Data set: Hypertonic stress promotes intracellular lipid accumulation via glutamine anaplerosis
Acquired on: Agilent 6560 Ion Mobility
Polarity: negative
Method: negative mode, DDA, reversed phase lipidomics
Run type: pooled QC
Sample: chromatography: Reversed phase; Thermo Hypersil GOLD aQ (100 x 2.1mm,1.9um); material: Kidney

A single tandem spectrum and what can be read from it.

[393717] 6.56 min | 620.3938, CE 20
[164.9719, 11]
[168.0440, 8]
[208.9822, 15]
[316.9790, 7]
[335.2963, 100]
[336.2924, 12]
[351.0103, 7]
[353.0164, 7]
[377.0102, 9]
[396.9889, 9]
[431.9807, 7]
[436.9988, 8]
[438.0122, 7]
[457.0095, 9]
[492.0470, 10]
[495.0632, 9]
[521.0129, 9]
[560.3694, 55] [C29H55NO7P-]
ID: Fragments are those of a lysophosphatidylcholine. Mass fits LPC 22:2, C30H58NO7P, as [M+HCOO]-.
